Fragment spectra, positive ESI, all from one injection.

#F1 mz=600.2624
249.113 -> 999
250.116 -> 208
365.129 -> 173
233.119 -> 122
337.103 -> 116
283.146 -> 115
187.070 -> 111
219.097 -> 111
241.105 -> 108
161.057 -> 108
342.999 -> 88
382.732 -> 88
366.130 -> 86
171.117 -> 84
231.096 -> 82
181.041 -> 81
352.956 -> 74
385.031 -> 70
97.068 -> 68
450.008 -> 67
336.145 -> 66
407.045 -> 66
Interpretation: Composition C28H42NO13+; not identified further. Likely class: Lignan glycosides. Eluted at 3.4 min.
Peak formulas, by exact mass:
  171.117 C13H15+
  233.119 C17H15N+•
  241.105 C12H17O5+
  249.113 C17H15NO+•
  283.146 C22H19+
  336.145 C17H22NO6+
  365.129 C11H25O13+

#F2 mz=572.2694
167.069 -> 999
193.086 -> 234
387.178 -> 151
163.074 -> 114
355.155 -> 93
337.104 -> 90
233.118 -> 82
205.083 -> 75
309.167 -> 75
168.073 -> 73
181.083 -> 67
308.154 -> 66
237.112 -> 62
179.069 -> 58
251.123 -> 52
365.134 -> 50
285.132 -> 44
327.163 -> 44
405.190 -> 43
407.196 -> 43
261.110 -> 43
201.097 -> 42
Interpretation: Likely formula C27H38O12 ([M+NH4]+, ion C27H42NO12+). Eluted at 3.8 min.
Candidates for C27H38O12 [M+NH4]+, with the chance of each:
  Ssioriside, COc1cc(CC(CO)C(COC2OCC(O)C(O)C2O)Cc2cc(OC)c(O)c(OC)c2)cc(OC)c1O: 0.44
  not listed: 0.56
Peak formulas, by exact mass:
  163.074 C10H11O2+
  167.069 C9H11O3+
  179.069 C10H11O3+
  193.086 C11H13O3+
  233.118 C14H17O3+
  237.112 C13H17O4+
  285.132 C14H21O6+
  327.163 C13H27O9+
  405.190 C22H29O7+

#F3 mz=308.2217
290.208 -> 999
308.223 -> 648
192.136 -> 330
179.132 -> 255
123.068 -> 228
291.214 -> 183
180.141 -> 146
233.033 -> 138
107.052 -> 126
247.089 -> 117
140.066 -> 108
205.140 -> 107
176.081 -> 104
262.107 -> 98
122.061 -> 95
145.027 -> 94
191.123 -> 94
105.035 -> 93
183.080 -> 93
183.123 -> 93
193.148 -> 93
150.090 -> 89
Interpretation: No confident match or formula. Eluted at 4.6 min.

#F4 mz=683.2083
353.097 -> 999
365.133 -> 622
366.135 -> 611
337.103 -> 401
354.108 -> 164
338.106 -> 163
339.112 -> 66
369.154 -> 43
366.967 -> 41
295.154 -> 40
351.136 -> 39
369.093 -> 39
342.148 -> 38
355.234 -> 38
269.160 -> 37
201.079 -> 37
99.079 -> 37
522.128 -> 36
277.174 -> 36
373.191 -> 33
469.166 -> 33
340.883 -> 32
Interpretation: Composition C36H36NaO12+; not identified further. Eluted at 5.6 min.
Peak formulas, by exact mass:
  337.103 C18H18NaO5+
  354.108 C20H18O6+•
  369.154 C18H25O8+

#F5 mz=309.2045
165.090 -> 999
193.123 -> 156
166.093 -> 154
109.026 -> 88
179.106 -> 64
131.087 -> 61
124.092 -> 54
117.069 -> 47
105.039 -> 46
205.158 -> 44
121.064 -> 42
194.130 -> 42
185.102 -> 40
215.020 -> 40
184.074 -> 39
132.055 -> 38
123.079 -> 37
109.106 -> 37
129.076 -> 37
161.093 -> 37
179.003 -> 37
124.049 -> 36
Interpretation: Composition C18H29O4+; not identified further. Eluted at 6.8 min.
Peak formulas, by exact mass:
  117.069 C9H9+
  121.064 C8H9O+
  165.090 C10H13O2+
  179.106 C11H15O2+
  193.123 C12H17O2+
  205.158 C14H21O+

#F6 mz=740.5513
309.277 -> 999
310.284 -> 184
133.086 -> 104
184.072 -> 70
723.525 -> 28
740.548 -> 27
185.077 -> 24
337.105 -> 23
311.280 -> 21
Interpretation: Likely formula C38H74O12 ([M+NH4]+, ion C38H78NO12+). Likely class: Fatty Acyls. Eluted at 8.8 min.
Candidates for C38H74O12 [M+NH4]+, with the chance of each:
  CCCCCCCCC=CCCCCCCCC(=O)OCCOCCOCCOCCOCCOCCOCCOCCOCCOCCO (in silico): 0.22
  not listed: 0.78
Peak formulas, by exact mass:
  133.086 C6H13O3+
  309.277 C20H37O2+
  740.548 precursor

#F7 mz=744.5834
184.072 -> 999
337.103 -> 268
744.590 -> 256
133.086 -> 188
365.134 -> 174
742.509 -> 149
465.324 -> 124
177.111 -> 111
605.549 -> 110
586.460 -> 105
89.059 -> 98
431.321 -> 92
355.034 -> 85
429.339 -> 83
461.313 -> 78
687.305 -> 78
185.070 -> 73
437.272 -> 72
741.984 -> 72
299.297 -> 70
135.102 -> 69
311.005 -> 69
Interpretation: Lipid: PC O-34:2 (C42H82NO7P, [M+H]+). Eluted at 9.1 min.
Peak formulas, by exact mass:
  135.102 C6H15O3+
  184.072 C9H12O4+•
  586.460 C33H65NO5P+
  605.549 C39H73O4+
  744.590 precursor

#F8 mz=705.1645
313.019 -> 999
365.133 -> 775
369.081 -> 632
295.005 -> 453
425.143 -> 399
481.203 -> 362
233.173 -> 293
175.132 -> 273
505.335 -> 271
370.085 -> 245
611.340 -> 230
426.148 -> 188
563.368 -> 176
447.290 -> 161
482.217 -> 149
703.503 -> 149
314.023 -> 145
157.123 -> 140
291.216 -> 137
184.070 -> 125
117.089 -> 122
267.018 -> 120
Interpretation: Formula only (level 4): ion C29H33F3N2O13P+; adduct uncertain. Eluted at 9.6 min.
Peak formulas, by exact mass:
  175.132 C9H19O3+
  233.173 C12H25O4+

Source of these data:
Source: Homo sapiens
Acquired on: maXis
Study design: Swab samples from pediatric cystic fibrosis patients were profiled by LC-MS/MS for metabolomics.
Clinical group: pediatric cystic fibrosis
Method: maXis LC-MS/MS
Study: Pediatric CF samples
Repository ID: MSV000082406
